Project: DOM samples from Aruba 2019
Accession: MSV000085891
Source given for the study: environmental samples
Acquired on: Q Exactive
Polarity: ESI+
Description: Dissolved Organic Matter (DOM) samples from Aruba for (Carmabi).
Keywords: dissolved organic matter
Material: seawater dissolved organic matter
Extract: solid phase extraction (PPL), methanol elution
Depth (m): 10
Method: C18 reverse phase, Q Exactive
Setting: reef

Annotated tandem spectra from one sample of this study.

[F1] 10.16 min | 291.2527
81.0704	5	C6H9+
83.0861	7	C6H11+
85.1017	47	C6H13+
89.0602	100
95.0860	7	C7H11+
107.0859	6	C8H11+
109.1013	7	C8H13+
121.1014	8	C9H13+
133.0861	20
133.1016	6	C10H13+
151.0965	45	C6H15O4+
193.1225	23
249.1854	13
273.1847	8
Annotation?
Likely formula C16H34O4 ([M+H]+, ion C16H35O4+). Class: Organooxygen compounds.
Possible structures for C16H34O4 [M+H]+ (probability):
- 2-[2-(2-decoxyethoxy)ethoxy]ethanol, CCCCCCCCCCOCCOCCOCCO (30%)
- 2-[2-[2-(8-methylnonoxy)ethoxy]ethoxy]ethanol, CC(C)CCCCCCCOCCOCCOCCO (16%)
- 2-[2-[2-(7-methylnonoxy)ethoxy]ethoxy]ethanol, CCC(C)CCCCCCOCCOCCOCCO (6%)
- 2-[2-[2-(3-methylnonoxy)ethoxy]ethoxy]ethanol, CCCCCCC(C)CCOCCOCCOCCO (6%)
- other (42%)

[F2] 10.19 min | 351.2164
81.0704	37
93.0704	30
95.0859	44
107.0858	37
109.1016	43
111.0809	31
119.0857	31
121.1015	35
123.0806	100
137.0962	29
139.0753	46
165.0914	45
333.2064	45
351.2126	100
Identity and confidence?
No confident match or formula.

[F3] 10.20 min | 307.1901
81.0705	5	C6H9+
93.0704	4	C7H9+
95.0859	5	C7H11+
107.0861	4	C8H11+
109.1014	6	C8H13+
121.1014	4	C9H13+
123.0805	3
123.1172	3
147.1168	3
177.0909	9	C11H13O2+
233.1535	100	C15H21O2+ loss of C3H6O2
251.0467	10
289.2163	5
307.1899	26	C18H27O4+ (precursor)
Annotation?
The ion is C18H27O4+.

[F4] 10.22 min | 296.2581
81.0705	37	C6H9+
93.0704	12	C7H9+
95.0860	35	C7H11+
107.0859	12	C8H11+
109.1015	51	C8H13+
119.0857	18	C9H11+
123.1170	13	C9H15+
127.1119	97	C8H15O+
135.1169	44	C10H15+
153.1274	19	C10H17O+
169.1223	62	C10H17O2+
261.2213	18	C18H29O+ loss of H2O + NH3
279.2317	100	C18H31O2+ loss of NH3
296.2595	25	C18H34NO2+ (precursor)
Best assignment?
The ion is C18H34NO2+.

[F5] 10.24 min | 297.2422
81.0705	56	C6H9+
93.0704	29	C7H9+
95.0860	69	C7H11+
107.0858	34	C8H11+
109.1015	100	C8H13+
121.1013	39	C9H13+
123.1170	42	C9H15+
135.1169	35	C10H15+
137.0962	31	C9H13O+
149.1326	48	C11H17+
233.2259	24	C17H29+ loss of CH2O2 + H2O
261.2213	22	C18H29O+ loss of 2 H2O
279.2314	90	C18H31O2+ loss of H2O
280.2351	36
Annotation?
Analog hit: 8-hydroxy-8-(3-octyloxiran-2-yl)octanoic acid | CCCCCCCCC1OC1C(O)CCCCCCC(=O)O | [M+H]+ | delta -18.0106 | -H2O. That gives C18H33O3+. The scaffold is a hypothesis.

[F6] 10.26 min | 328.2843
81.0705	14	C6H9+
95.0859	24	C7H11+
97.1015	11	C7H13+
109.1015	23	C8H13+
121.1017	11	C9H13+
149.0960	11	C10H13O+
175.1483	39	C13H19+
193.1588	26
195.1016	44
211.1687	14	C13H23O2+
227.1275	27
228.1958	100	C13H26NO2+
280.2996	12
310.3102	86
Annotation?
The ion is C19H38NO3+.

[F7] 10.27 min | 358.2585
95.0859	7	C7H11+
109.1016	10	C8H13+
123.1169	6	C9H15+
133.1013	8	C10H13+
165.1276	7	C11H17O+
175.1118	6	C12H15O+
193.1222	10	C12H17O2+
221.1172	8
225.1484	34	C13H21O3+
249.1851	12	C16H25O2+
277.1799	43	C17H25O3+ loss of C2H11NO2
281.2110	100	C17H29O3+ loss of C2H7NO2
291.1956	32	C18H27O3+ loss of CH9NO2
309.2060	73	C18H29O4+ loss of CH7NO
What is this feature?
The ion is C19H36NO5+.

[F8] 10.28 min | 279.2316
79.0548	34	C6H7+
81.0705	100	C6H9+
83.0861	40	C6H11+
93.0704	63	C7H9+
95.0860	83	C7H11+
107.0859	59	C8H11+
109.1015	60	C8H13+
121.1013	54	C9H13+
135.1168	62	C10H15+
149.0234	46
153.1273	52	C10H17O+
179.0854	51
261.2211	35	C18H29O+ loss of H2O
279.2308	79	C18H31O2+ (precursor)
Which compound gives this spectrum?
The ion is C18H31O2+. Class: Fatty Acyls.

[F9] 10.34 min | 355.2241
83.0861	20	C6H11+
95.0860	2
98.9846	30	H4O4P+
101.0965	24	C6H13O+
109.1015	4
125.0000	9	C2H6O4P+
143.0104	17	C2H8O5P+
151.1486	1
199.0730	100	C6H16O5P+
243.0989	1
255.1355	25	C10H24O5P+
263.1636	1
299.1617	11	C12H28O6P+ loss of C4H8
355.2247	10	C16H36O6P+ (precursor)
What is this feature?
Likely formula C16H35O6P ([M+H]+, ion C16H36O6P+). Class: Organic phosphoric acids and derivatives.
Possible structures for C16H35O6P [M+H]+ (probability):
- CCCCOCCOP(=O)(OCCCC)OCCOCCCC (in silico) (22%)
- other (78%)

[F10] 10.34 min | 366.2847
85.1017	32	C6H13+
87.0446	65	C4H7O2+
89.0602	73	C4H9O2+
103.0394	100	C4H7O3+
103.0758	38	C5H11O2+
133.0857	14	C6H13O3+
142.9386	16
147.1016	47	C7H15O3+
163.0965	84	C7H15O4+
191.0914	22	C8H15O5+
209.1022	34	C8H17O6+
229.2166	19	C14H29O2+
325.1415	27
349.2575	15
Best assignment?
The ion is C18H40NO6+.

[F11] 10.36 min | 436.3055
81.0704	3
83.0859	2
93.0702	2
95.0860	3
107.0858	2
113.0961	2
131.0855	3
148.1121	100	C10H14N+
149.0961	31	C10H13O+
166.1227	72	C10H16NO+
326.2477	13	C22H32NO+
344.2586	28	C22H34NO2+ loss of C3H8O3
358.2753	4
376.2858	4
What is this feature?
The ion is C25H42NO5+.

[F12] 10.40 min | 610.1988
91.0582	16	C4H11S+
118.0687	16	C5H12NS+
171.0472	60	C8H11O2S+
195.0840	11
250.0737	16
308.0615	10
324.0939	15
344.9764	13
359.0262	10
382.0819	12
398.1123	45
456.1001	31
550.1451	12	C26H23FN6O5S+•
592.1885	100	C27H27FN9O4S+ loss of H2O
Annotation?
Level 4: C27H28FN9O5S | [M+H]+.
